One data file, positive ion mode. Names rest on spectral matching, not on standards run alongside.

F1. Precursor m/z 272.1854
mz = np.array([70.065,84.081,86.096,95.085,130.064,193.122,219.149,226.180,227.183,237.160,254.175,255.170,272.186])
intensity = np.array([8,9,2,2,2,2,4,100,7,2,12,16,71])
ion = ["C4H8N+","C5H10N+ (C9H16O4 lost)","","","","","","C13H24NO2+ (CH2O2 lost)","","","C14H24NO3+ (H2O lost)","","C14H26NO4+ precursor"]
-> Ion C14H26NO4+, likely [M+H]+ of C14H25NO4; structure open. Class: Carboxylic acids and derivatives. Estimated probability 0.92. It comes off at 2.5 min.

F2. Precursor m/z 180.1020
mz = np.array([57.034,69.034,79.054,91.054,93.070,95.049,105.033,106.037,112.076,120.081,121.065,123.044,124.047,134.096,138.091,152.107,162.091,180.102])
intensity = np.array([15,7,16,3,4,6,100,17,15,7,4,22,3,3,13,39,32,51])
ion = ["C3H5O+ (C7H9NO lost)","C4H5O+ (C6H9NO lost)","C6H7+ (C4H7NO2 lost)","","","C6H7O+ (C4H7NO lost)","C7H5O+ (C3H9NO lost)","","C6H10NO+ (C4H4O lost)","C8H10N+ (C2H4O2 lost)","C8H9O+ (C2H5NO lost)","C7H7O2+ (C3H7N lost)","","","C8H12NO+ (C2H2O lost)","C9H14NO+ (CO lost)","C10H12NO+ (H2O lost)","C10H14NO2+ precursor"]
-> The ion is C10H14NO2+. Estimated probability 1.00. It comes off at 2.5 min.

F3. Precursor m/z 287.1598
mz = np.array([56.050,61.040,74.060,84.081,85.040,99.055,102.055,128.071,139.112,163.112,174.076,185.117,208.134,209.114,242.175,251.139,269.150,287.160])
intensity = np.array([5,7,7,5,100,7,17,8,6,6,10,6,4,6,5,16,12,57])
ion = ["C3H6N+","","C3H8NO+","C5H10N+","C3H5N2O+","C4H7N2O+ (C9H16O4 lost)","C4H8NO2+ (C9H15NO3 lost)","C6H10NO2+ (C7H13NO3 lost)","C9H15O+ (C4H8N2O4 lost)","C11H15O+ (C2H8N2O4 lost)","C7H12NO4+ (C6H11NO lost)","C10H17O3+ (C3H6N2O2 lost)","C12H18NO2+ (CH5NO3 lost)","","","C13H19N2O3+ (2 H2O lost)","C13H21N2O4+ (H2O lost)","C13H23N2O5+ precursor"]
-> Ion formula probably C13H23N2O5+. Estimated probability 0.72. It comes off at 2.6 min.

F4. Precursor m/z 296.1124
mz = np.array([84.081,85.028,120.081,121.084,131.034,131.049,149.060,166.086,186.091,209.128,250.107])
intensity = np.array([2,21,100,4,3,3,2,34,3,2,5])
ion = ["","C4H5O2+","C8H10N+ (C6H8O6 lost)","","","","","C9H12NO2+ (C5H6O4 lost)","","","C13H16NO4+ (CH2O2 lost)"]
-> Ion C14H18NO6+, likely [M+H]+ of C14H17NO6; structure open. Class: Carboxylic acids and derivatives. Estimated probability 0.99. It comes off at 2.6 min.
Structure candidates for C14H17NO6 [M+H]+, most likely first: O=C(CCC(O)C(=O)O)NC(Cc1ccccc1)C(=O)O (in silico) 0.20; 2-[[(1R)-1-carboxy-2-phenylethyl]amino]pentanedioic acid, O=C(O)CCC(NC(Cc1ccccc1)C(=O)O)C(=O)O 0.03; something else 0.77

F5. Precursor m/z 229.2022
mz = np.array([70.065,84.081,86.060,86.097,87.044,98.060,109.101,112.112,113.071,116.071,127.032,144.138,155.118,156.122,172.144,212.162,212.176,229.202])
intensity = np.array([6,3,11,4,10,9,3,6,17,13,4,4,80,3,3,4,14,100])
ion = ["C4H8N+ (C7H17N3O lost)","C5H10N+ (C6H15N3O lost)","C4H8NO+ (C7H17N3 lost)","C5H12N+ (C6H13N3O lost)","","C5H8NO+ (C6H17N3 lost)","C8H13+ (C3H12N4O lost)","C7H14N+ (C4H11N3O lost)","C5H9N2O+ (C6H16N2 lost)","","","C8H18NO+ (C3H7N3 lost)","C8H15N2O+ (C3H10N2 lost)","","","","C11H22N3O+ (NH3 lost)","C11H25N4O+ precursor"]
-> Ion C11H25N4O+, likely [M+H]+ of C11H24N4O; structure open. Estimated probability 0.88. It comes off at 2.6 min.
Structure candidates for C11H24N4O [M+H]+, most likely first: NCCCNCCCCN1CCCNC1=O (in silico) 0.15; N-(3-aminopropyl)-N'-(3-isocyanatopropyl)butane-1,4-diamine, NCCCNCCCCNCCCN=C=O 0.03; something else 0.82

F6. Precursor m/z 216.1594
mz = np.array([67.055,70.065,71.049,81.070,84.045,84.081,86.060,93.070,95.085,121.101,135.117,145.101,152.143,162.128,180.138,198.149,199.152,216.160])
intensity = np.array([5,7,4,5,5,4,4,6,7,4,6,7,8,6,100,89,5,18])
ion = ["C5H7+ (C6H15NO3 lost)","C4H8N+ (C7H14O3 lost)","C4H7O+ (C7H15NO2 lost)","C6H9+ (C5H13NO3 lost)","C4H6NO+ (C7H16O2 lost)","C5H10N+ (C6H12O3 lost)","C4H8NO+ (C7H14O2 lost)","C7H9+ (C4H13NO3 lost)","C7H11+ (C4H11NO3 lost)","C9H13+ (C2H9NO3 lost)","C10H15+ (CH7NO3 lost)","C11H13+ (H9NO3 lost)","C10H18N+ (CH2O2 + H2O lost)","C11H16N+ (3 H2O lost)","C11H18NO+ (2 H2O lost)","C11H20NO2+ (H2O lost)","","C11H22NO3+ precursor"]
-> Ion C11H22NO3+, likely [M+H]+ of C11H21NO3; structure open. Estimated probability 0.89. It comes off at 2.6 min.

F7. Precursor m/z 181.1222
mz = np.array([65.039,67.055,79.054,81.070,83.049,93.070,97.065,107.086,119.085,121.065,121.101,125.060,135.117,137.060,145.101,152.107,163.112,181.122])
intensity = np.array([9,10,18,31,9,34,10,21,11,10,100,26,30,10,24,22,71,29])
ion = ["C5H5+ (C6H12O2 lost)","C5H7+ (C6H10O2 lost)","C6H7+ (C5H10O2 lost)","C6H9+ (C5H8O2 lost)","C5H7O+ (C6H10O lost)","C7H9+ (C4H8O2 lost)","C6H9O+ (C5H8O lost)","C8H11+ (C3H6O2 lost)","C9H11+ (C2H6O2 lost)","C8H9O+ (C3H8O lost)","C9H13+ (C2H4O2 lost)","C7H9O2+ (C4H8 lost)","C10H15+ (CH2O2 lost)","C8H9O2+ (C3H8 lost)","C11H13+ (2 H2O lost)","","C11H15O+ (H2O lost)","C11H17O2+ precursor"]
-> Ion C11H17O2+, likely [M+H]+ of C11H16O2; structure open. Estimated probability 0.80. It comes off at 2.7 min.

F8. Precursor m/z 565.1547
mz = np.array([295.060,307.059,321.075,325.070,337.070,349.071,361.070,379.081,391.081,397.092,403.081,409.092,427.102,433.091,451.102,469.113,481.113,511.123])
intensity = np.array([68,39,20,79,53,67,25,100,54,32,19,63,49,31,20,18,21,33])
ion = ["C17H11O5+","C18H11O5+","C19H13O5+","C18H13O6+","C19H13O6+","","","","","C21H17O8+ (C5H12O6 lost)","C23H15O7+ (C3H14O7 lost)","","C22H19O9+ (C4H10O5 lost)","C24H17O8+ (C2H12O6 lost)","C24H19O9+ (C2H10O5 lost)","C24H21O10+ (C2H8O4 lost)","C25H21O10+ (CH8O4 lost)","C26H23O11+ (3 H2O lost)"]
-> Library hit: Isoschaftoside; C26H28O14; [M+H]+; O=c1cc(-c2ccc(O)cc2)oc2c(C3OC(CO)C(O)C(O)C3O)c(O)c(C3OCC(O)C(O)C3O)c(O)c12. The isomer Schaftoside (O=c1cc(-c2ccc(O)cc2)oc2c(C3OCC(O)C(O)C3O)c(O)c(C3OC(CO)C(O)C(O)C3O)c(O)c12) fits about as well. Class: Flavonoids. It comes off at 2.7 min.

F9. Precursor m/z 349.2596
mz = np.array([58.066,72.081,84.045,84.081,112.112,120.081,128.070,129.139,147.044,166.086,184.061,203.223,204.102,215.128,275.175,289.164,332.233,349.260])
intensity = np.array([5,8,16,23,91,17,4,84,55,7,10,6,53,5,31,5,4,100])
ion = ["C3H8N+","C4H10N+","C4H6NO+","C5H10N+","C7H14N+","C8H10N+","C6H10NO2+","C7H17N2+","C9H7O2+","C9H12NO2+ (C10H21N3 lost)","","C10H27N4+ (C9H6O2 lost)","C12H14NO2+ (C7H19N3 lost)","","C16H23N2O2+ (C3H10N2 lost)","","C19H30N3O2+ (NH3 lost)","C19H33N4O2+ precursor"]
-> Ion C19H33N4O2+, likely [M+H]+ of C19H32N4O2; structure open. Estimated probability 0.97. It comes off at 2.7 min.
Structure candidates for C19H32N4O2 [M+H]+, most likely first: NCCCNCCCCNCCCNC(=O)C=Cc1ccc(O)cc1 (in silico) 0.19; NCCCNCCCCNCCCNC(=O)C=Cc1cccc(O)c1 0.13; something else 0.68

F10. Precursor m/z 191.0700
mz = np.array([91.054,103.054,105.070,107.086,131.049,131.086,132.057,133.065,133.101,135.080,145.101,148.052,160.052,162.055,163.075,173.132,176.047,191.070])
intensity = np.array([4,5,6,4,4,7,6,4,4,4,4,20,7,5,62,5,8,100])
ion = ["C7H7+ (C4H4O3 lost)","C8H7+ (C3H4O3 lost)","C8H9+ (C3H2O3 lost)","C8H11+ (C3O3 lost)","C9H7O+ (C2H4O2 lost)","","","C9H9O+ (C2H2O2 lost)","","C9H11O+ (C2O2 lost)","","C9H8O2+•","C10H8O2+•","","C10H11O2+ (CO lost)","","C10H8O3+•","C11H11O3+ precursor"]
-> The ion is C11H11O3+. Class: Cinnamic acids and derivatives. Estimated probability 1.00. It comes off at 2.7 min.

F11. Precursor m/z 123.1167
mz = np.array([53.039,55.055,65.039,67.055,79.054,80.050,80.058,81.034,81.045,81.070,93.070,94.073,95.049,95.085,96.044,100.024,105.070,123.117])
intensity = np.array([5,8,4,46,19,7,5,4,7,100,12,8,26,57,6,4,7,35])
ion = ["C4H5+ (C5H10 lost)","C4H7+ (C5H8 lost)","C5H5+ (C4H10 lost)","C5H7+ (C4H8 lost)","C6H7+ (C3H8 lost)","","","","","C6H9+ (C3H6 lost)","C7H9+ (C2H6 lost)","","","C7H11+ (C2H4 lost)","","","","C9H15+ precursor"]
-> The ion is C9H15+. Estimated probability 1.00. It comes off at 2.7 min.

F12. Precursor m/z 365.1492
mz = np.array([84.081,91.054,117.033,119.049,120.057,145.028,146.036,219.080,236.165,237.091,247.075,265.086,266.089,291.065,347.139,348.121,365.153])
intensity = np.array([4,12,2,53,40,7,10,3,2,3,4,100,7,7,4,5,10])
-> No confident match or formula. It comes off at 2.7 min.

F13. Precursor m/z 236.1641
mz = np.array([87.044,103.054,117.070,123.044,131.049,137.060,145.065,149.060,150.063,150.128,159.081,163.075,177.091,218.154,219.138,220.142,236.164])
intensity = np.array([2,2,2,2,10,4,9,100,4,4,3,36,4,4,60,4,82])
ion = ["","","","","","C8H9O2+ (C6H13N lost)","","C9H9O2+ (C5H13N lost)","","","","C10H11O2+ (C4H11N lost)","","C14H20NO+ (H2O lost)","C14H19O2+ (NH3 lost)","","C14H22NO2+ precursor"]
-> The ion is C14H22NO2+. Class: Tetrahydroisoquinolines. Estimated probability 1.00. It comes off at 2.7 min.

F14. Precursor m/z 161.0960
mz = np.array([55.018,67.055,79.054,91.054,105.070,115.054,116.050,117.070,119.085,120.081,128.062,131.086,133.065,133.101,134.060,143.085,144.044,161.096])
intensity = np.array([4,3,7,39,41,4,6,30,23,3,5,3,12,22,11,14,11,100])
ion = ["C3H3O+ (C8H10 lost)","C5H7+ (C6H6O lost)","C6H7+ (C5H6O lost)","C7H7+ (C4H6O lost)","C8H9+ (C3H4O lost)","C9H7+ (C2H6O lost)","","C9H9+ (C2H4O lost)","C9H11+ (C2H2O lost)","","C10H8+•","C10H11+ (CH2O lost)","C9H9O+ (C2H4 lost)","C10H13+ (CO lost)","","C11H11+ (H2O lost)","","C11H13O+ precursor"]
-> The ion is C11H13O+. Estimated probability 1.00. It comes off at 2.7 min.

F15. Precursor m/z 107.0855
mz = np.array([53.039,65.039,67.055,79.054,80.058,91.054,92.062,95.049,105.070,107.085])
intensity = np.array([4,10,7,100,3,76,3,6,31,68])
ion = ["C4H5+ (C4H6 lost)","C5H5+ (C3H6 lost)","C5H7+ (C3H4 lost)","C6H7+ (C2H4 lost)","","C7H7+ (CH4 lost)","","","","C8H11+ precursor"]
-> The ion is C8H11+. May be an in-source fragment. Estimated probability 1.00. It comes off at 2.8 min.

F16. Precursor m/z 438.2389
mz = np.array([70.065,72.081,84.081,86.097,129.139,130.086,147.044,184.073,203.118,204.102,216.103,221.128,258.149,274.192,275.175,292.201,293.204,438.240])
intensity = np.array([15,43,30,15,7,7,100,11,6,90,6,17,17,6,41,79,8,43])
ion = ["","C4H10N+","","","C7H17N2+","","C9H7O2+","","C12H15N2O+","C12H14NO2+","","C12H17N2O2+","","C16H24N3O+ (C9H8O3 lost)","C16H23N2O2+ (C9H9NO2 lost)","C16H26N3O2+ (C9H6O2 lost)","","C25H32N3O4+ precursor"]
-> Tentative: Dicoumaroyl Spermidine (C25H31N3O4, [M+H]+), N(CCCCNC(=O)C=Cc1ccc(O)cc1)CCCNC(=O)C=Cc1ccc(O)cc1, or a close isomer. (Benzenoids / Benzene and substituted derivatives). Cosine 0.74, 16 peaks. It comes off at 2.8 min.

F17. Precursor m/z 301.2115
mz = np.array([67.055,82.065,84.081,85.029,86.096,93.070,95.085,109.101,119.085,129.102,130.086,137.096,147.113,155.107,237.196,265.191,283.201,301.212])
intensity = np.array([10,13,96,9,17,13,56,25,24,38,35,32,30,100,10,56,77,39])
ion = ["C5H7+","C5H8N+","C5H10N+","C4H5O2+","C5H12N+","C7H9+","C7H11+","C8H13+ (C7H16N2O4 lost)","C9H11+ (C6H18N2O4 lost)","C6H13N2O+ (C9H16O3 lost)","C6H12NO2+ (C9H17NO2 lost)","C9H13O+ (C6H16N2O3 lost)","C6H15N2O2+ (C9H14O2 lost)","C9H15O2+ (C6H14N2O2 lost)","C14H25N2O+ (CH2O2 + H2O lost)","C15H25N2O2+ (2 H2O lost)","C15H27N2O3+ (H2O lost)","C15H29N2O4+ precursor"]
-> Ion C15H29N2O4+, likely [M+H]+ of C15H28N2O4; structure open. Class: Carboxylic acids and derivatives. Estimated probability 0.95. It comes off at 2.8 min.
Structure candidates for C15H28N2O4 [M+H]+, most likely first: 6-amino-2-(4-oxononanoylamino)hexanoic acid, CCCCCC(=O)CCC(=O)NC(CCCCN)C(=O)O 0.12; 6-amino-2-(8-oxononanoylamino)hexanoic acid, CC(=O)CCCCCCC(=O)NC(CCCCN)C(=O)O 0.10; something else 0.78

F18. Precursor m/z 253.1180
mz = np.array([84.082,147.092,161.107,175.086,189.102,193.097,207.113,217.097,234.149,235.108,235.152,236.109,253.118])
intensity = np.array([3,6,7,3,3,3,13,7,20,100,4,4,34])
ion = ["","C9H11N2+ (C3H6O4 lost)","C10H13N2+ (C2H4O4 lost)","","","","C11H15N2O2+ (CH2O2 lost)","C12H13N2O2+ (2 H2O lost)","","C12H15N2O3+ (H2O lost)","","","C12H17N2O4+ precursor"]
-> Ion C12H17N2O4+, likely [M+H]+ of C12H16N2O4; structure open. Estimated probability 0.95. It comes off at 2.8 min.
Structure candidates for C12H16N2O4 [M+H]+, most likely first: 3-ethyl-2,5-pyrazinedipropanoic acid, CCc1nc(CCC(=O)O)cnc1CCC(=O)O 0.32; Cc1nc(CCC(=O)O)c(C)nc1CCC(=O)O 0.13; OCC1Cc2nc3c(nc2CO1)C(CO)OCC3 0.05; something else 0.50

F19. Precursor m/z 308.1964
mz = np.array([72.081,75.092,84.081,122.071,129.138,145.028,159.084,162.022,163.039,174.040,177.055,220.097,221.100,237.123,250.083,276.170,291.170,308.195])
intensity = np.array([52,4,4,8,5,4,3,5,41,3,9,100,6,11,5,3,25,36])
ion = ["C4H10N+","","","C6H8N3+ (C10H18O3 lost)","C7H17N2+ (C9H9NO3 lost)","C9H5O2+ (C7H21N3O lost)","","","C9H7O3+ (C7H19N3 lost)","","C10H9O3+ (C6H17N3 lost)","C12H14NO3+ (C4H12N2 lost)","","C12H17N2O3+ (C4H9N lost)","","","C16H23N2O3+ (NH3 lost)","C16H26N3O3+ precursor"]
-> The ion is C16H26N3O3+. Estimated probability 1.00. It comes off at 2.8 min.

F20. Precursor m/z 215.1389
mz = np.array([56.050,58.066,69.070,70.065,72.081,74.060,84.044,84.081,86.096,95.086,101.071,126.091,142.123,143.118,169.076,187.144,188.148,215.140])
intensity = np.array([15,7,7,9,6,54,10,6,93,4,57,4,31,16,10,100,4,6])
ion = ["C3H6N+ (C7H13NO3 lost)","C3H8N+ (C7H11NO3 lost)","C5H9+ (C5H10N2O3 lost)","C4H8N+ (C6H11NO3 lost)","C4H10N+ (C6H9NO3 lost)","C3H8NO+ (C7H11NO2 lost)","C4H6NO+ (C6H13NO2 lost)","C5H10N+ (C5H9NO3 lost)","C5H12N+ (C5H7NO3 lost)","","C4H9N2O+ (C6H10O2 lost)","","C8H16NO+ (C2H3NO2 lost)","C7H15N2O+ (C3H4O2 lost)","","C9H19N2O2+ (CO lost)","","C10H19N2O3+ precursor"]
-> The ion is C10H19N2O3+. Estimated probability 0.96. It comes off at 2.9 min.

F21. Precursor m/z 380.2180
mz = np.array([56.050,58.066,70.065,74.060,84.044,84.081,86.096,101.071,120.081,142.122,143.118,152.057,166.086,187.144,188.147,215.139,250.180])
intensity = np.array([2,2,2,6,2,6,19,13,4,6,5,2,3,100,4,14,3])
ion = ["","","","C3H8NO+","","C5H10N+","C5H12N+","C4H9N2O+","C8H10N+","C8H16NO+","C7H15N2O+","","","C9H19N2O2+ (C10H11NO3 lost)","","C10H19N2O3+ (C9H11NO2 lost)",""]
-> Ion C19H30N3O5+, likely [M+H]+ of C19H29N3O5; structure open. Class: Polypeptides. Estimated probability 1.00. It comes off at 2.9 min.
Structure candidates for C19H29N3O5 [M+H]+, most likely first: Thr-Ile-Phe, CCC(C)C(NC(=O)C(N)C(C)O)C(=O)NC(Cc1ccccc1)C(=O)O 0.44; Thr-Leu-Phe, CC(C)CC(NC(=O)C(N)C(C)O)C(=O)NC(Cc1ccccc1)C(=O)O 0.07; something else 0.49

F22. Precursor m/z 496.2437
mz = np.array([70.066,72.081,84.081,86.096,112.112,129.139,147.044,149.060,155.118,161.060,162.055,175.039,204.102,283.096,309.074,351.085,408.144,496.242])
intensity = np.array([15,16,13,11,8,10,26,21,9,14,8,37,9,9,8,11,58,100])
ion = ["C4H8N+","C4H10N+","C5H10N+","C5H12N+","C7H14N+","C7H17N2+","C9H7O2+","C9H9O2+","C8H15N2O+","C10H9O2+","C9H8NO2+","C10H7O3+","C12H14NO2+","C17H15O4+","C16H11N3O4+•","","C23H22NO6+ (C4H12N2 lost)","C27H34N3O6+ precursor"]
-> Ion C27H34N3O6+, likely [M+H]+ of C27H33N3O6; structure open. Estimated probability 0.96. It comes off at 2.9 min.

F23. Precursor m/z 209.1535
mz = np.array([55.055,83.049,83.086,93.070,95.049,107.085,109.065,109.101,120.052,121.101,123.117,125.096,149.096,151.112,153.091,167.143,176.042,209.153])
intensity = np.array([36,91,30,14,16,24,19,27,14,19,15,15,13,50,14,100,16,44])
ion = ["C4H7+ (C9H14O2 lost)","C5H7O+ (C8H14O lost)","C6H11+ (C7H10O2 lost)","C7H9+ (C6H12O2 lost)","C6H7O+ (C7H14O lost)","C8H11+ (C5H10O2 lost)","C7H9O+ (C6H12O lost)","C8H13+ (C5H8O2 lost)","","C9H13+ (C4H8O2 lost)","C9H15+ (C4H6O2 lost)","C8H13O+ (C5H8O lost)","C10H13O+ (C3H8O lost)","C10H15O+ (C3H6O lost)","C9H13O2+ (C4H8 lost)","C11H19O+ (C2H2O lost)","","C13H21O2+ precursor"]
-> The ion is C13H21O2+. Estimated probability 1.00. It comes off at 2.9 min.

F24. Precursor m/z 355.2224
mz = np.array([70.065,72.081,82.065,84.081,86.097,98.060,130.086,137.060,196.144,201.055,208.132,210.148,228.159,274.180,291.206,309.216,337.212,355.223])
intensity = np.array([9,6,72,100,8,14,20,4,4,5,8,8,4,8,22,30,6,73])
ion = ["C4H8N+","C4H10N+","C5H8N+","C5H10N+","C5H12N+","C5H8NO+","C6H12NO2+","C8H9O2+","","","C12H18NO2+ (C6H13NO3 lost)","C12H20NO2+ (C6H11NO3 lost)","C12H22NO3+ (C6H9NO2 lost)","C17H24NO2+ (CH7NO3 lost)","C17H27N2O2+ (CH2O2 + H2O lost)","C17H29N2O3+ (CH2O2 lost)","C18H29N2O4+ (H2O lost)","C18H31N2O5+ precursor"]
-> Ion formula probably C18H31N2O5+. This ion alone may not settle the call. Estimated probability 0.83. It comes off at 2.9 min.

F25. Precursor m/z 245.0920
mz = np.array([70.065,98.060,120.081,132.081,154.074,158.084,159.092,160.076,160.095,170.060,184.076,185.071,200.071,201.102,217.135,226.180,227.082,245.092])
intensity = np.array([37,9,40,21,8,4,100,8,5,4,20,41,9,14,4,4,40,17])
ion = ["C4H8N+ (C9H5NO3 lost)","C5H8NO+ (C8H5NO2 lost)","C8H10N+ (C5H3NO3 lost)","C9H10N+ (C4H3NO3 lost)","","","C10H11N2+ (C3H2O3 lost)","C10H10NO+ (C3H3NO2 lost)","","C11H8NO+ (C2H5NO2 lost)","C12H10NO+ (CH3NO2 lost)","C11H9N2O+ (C2H4O2 lost)","C12H10NO2+ (CH3NO lost)","C12H13N2O+ (CO2 lost)","","","C13H11N2O2+ (H2O lost)","C13H13N2O3+ precursor"]
-> The ion is C13H13N2O3+. Estimated probability 0.92. It comes off at 2.9 min.

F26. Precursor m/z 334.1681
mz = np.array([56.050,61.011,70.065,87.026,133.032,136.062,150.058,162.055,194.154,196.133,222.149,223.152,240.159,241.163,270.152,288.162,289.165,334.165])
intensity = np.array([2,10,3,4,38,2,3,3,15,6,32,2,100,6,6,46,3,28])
ion = ["","C2H5S+","","","C5H9O2S+","","","","C12H20NO+ (C3H8O4S lost)","C11H18NO2+ (C4H10O3S lost)","C13H20NO2+ (C2H8O3S lost)","","C13H22NO3+ (C2H6O2S lost)","","C14H24NO2S+ (CH2O2 + H2O lost)","C14H26NO3S+ (CH2O2 lost)","","C15H28NO5S+ precursor"]
-> Ion C15H28NO5S+, likely [M+H]+ of C15H27NO5S; structure open. Class: Carboxylic acids and derivatives. Estimated probability 0.95. It comes off at 2.9 min.
Structure candidates for C15H27NO5S [M+H]+, most likely first: CSCCC(NC(=O)CCCCCCCCC(=O)O)C(=O)O (in silico) 0.20; something else 0.80

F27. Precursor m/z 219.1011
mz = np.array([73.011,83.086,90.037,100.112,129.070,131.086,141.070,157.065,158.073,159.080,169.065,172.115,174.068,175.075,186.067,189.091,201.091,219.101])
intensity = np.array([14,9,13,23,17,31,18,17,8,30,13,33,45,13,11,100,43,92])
ion = ["","C6H11+ (C7H4O3 lost)","","","C10H9+ (C3H6O3 lost)","C10H11+ (C3H4O3 lost)","C11H9+ (C2H6O3 lost)","C11H9O+ (C2H6O2 lost)","","C11H11O+ (C2H4O2 lost)","C12H9O+ (CH6O2 lost)","","C11H10O2+•","C11H11O2+ (C2H4O lost)","C12H10O2+•","C12H13O2+ (CH2O lost)","C13H13O2+ (H2O lost)","C13H15O3+ precursor"]
-> The ion is C13H15O3+. Estimated probability 1.00. It comes off at 3.0 min.

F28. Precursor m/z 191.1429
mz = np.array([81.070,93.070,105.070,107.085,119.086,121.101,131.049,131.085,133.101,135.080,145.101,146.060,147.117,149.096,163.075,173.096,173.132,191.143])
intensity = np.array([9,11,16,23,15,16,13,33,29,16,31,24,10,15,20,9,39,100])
ion = ["C6H9+ (C7H10O lost)","C7H9+ (C6H10O lost)","C8H9+ (C5H10O lost)","C8H11+ (C5H8O lost)","C9H11+ (C4H8O lost)","C9H13+ (C4H6O lost)","","C10H11+ (C3H8O lost)","C10H13+ (C3H6O lost)","C9H11O+ (C4H8 lost)","C11H13+ (C2H6O lost)","","C11H15+ (C2H4O lost)","C10H13O+ (C3H6 lost)","","","C13H17+ (H2O lost)","C13H19O+ precursor"]
-> The ion is C13H19O+. Estimated probability 1.00. It comes off at 3.0 min.

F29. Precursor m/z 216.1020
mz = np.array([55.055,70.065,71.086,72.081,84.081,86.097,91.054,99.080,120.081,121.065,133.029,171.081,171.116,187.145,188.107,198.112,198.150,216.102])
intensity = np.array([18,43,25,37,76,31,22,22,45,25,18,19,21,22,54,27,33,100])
ion = ["C4H7+ (C9H7NO2 lost)","C4H8N+ (C9H6O2 lost)","","","C5H10N+ (C8H4O2 lost)","","C7H7+ (C6H7NO2 lost)","","C8H10N+ (C5H4O2 lost)","C8H9O+ (C5H5NO lost)","C8H5O2+ (C5H9N lost)","C12H11O+ (CH3NO lost)","","","C12H14NO+ (CO lost)","","","C13H14NO2+ precursor"]
-> The ion is C13H14NO2+. Estimated probability 0.99. It comes off at 3.0 min.

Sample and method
Source given for the study: C57BL/6N
Acquired on: Q Exactive
Preparation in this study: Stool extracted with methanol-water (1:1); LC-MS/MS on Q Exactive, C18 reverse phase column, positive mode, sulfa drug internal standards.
Extract: methanol-water (1:1)
Time: post stress
Material: control food
Latitude and longitude as deposited: 42.06 N, 87.67 W
Method: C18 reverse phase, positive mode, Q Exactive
Dataset: ONR Primary - Stool
MassIVE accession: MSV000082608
